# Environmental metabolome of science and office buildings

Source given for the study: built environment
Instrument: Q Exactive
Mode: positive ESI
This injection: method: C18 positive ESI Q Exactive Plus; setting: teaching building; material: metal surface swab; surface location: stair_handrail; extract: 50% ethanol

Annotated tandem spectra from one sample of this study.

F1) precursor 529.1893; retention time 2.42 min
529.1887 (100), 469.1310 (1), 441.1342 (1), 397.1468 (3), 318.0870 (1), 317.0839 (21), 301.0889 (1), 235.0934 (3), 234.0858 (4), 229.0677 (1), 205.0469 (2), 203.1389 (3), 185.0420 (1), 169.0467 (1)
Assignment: Likely formula C22H34O13 ([M+Na]+, ion C22H34NaO13+). Confidence 0.93.
Annotated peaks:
205.0469 C9H10NaO4+
229.0677 C8H14NaO6+
234.0858 C11H15NaO4+•
235.0934 C11H16NaO4+
317.0839 C11H18NaO9+
397.1468 C17H26NaO9+
529.1887 C22H34NaO13+ (precursor)

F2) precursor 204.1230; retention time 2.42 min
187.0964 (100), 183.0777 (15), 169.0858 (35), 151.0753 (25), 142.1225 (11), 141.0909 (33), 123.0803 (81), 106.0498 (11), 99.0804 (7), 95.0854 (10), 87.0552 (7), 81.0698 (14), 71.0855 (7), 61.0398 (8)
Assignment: Composition C9H18NO4+; not identified further. Confidence 1.00.
Annotated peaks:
71.0855 C5H11+
81.0698 C6H9+
95.0854 C7H11+
99.0804 C6H11O+
123.0803 C8H11O+
141.0909 C8H13O2+
151.0753 C9H11O2+
169.0858 C9H13O3+
187.0964 C9H15O4+

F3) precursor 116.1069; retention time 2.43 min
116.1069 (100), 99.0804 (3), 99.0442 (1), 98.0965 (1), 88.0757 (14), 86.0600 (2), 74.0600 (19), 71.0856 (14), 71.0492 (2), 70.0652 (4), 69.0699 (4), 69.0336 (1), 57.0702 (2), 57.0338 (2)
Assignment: Composition C6H14NO+; not identified further. Class: Fatty Acyls. Confidence 1.00.
Annotated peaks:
57.0338 C3H5O+
57.0702 C4H9+
69.0699 C5H9+
70.0652 C4H8N+
71.0492 C4H7O+
71.0856 C5H11+
74.0600 C3H8NO+
86.0600 C4H8NO+
88.0757 C4H10NO+
98.0965 C6H12N+
99.0804 C6H11O+
116.1069 C6H14NO+ (precursor)

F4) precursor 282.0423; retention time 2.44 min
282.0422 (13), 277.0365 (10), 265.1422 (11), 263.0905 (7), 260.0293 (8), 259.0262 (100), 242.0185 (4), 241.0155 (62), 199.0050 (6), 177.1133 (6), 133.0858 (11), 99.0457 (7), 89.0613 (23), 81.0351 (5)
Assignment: No confident match or formula.

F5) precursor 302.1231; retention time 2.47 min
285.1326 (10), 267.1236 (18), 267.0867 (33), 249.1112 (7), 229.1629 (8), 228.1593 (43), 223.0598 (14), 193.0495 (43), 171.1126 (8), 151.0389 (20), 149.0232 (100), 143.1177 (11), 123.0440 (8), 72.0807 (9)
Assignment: Likely formula C13H16O7 ([M+NH4]+, ion C13H20NO7+). Confidence 0.97.
Candidates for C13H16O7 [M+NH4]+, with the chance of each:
O=C(OCCO)c1ccc(C(=O)OCC(O)CO)cc1 (13%)
none of these (87%)
Annotated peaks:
123.0440 C7H7O2+
149.0232 C8H5O3+
151.0389 C8H7O3+
193.0495 C10H9O4+
223.0598 C11H11O5+
267.0867 C13H15O6+

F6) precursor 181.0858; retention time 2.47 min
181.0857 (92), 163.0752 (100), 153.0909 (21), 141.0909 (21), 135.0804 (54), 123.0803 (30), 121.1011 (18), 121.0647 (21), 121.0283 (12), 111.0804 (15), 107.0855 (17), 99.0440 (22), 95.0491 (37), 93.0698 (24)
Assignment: Composition C10H13O3+; not identified further. Confidence 1.00.
Annotated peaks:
93.0698 C7H9+
95.0491 C6H7O+
99.0440 C5H7O2+
107.0855 C8H11+
111.0804 C7H11O+
121.0283 C7H5O2+
121.0647 C8H9O+
123.0803 C8H11O+
135.0804 C9H11O+
153.0909 C9H13O2+
163.0752 C10H11O2+
181.0857 C10H13O3+ (precursor)

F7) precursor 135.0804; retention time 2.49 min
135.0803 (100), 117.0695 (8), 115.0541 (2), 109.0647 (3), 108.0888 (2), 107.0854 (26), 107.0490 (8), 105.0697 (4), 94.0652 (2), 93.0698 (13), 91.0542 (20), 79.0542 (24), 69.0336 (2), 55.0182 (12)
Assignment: Composition C9H11O+; not identified further. Confidence 1.00.
Annotated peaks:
55.0182 C3H3O+
69.0336 C4H5O+
79.0542 C6H7+
91.0542 C7H7+
93.0698 C7H9+
105.0697 C8H9+
107.0490 C7H7O+
107.0854 C8H11+
109.0647 C7H9O+
117.0695 C9H9+
135.0803 C9H11O+ (precursor)

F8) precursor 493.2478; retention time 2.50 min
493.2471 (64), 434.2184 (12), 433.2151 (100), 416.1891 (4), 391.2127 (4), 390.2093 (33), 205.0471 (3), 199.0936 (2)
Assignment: No annotation.
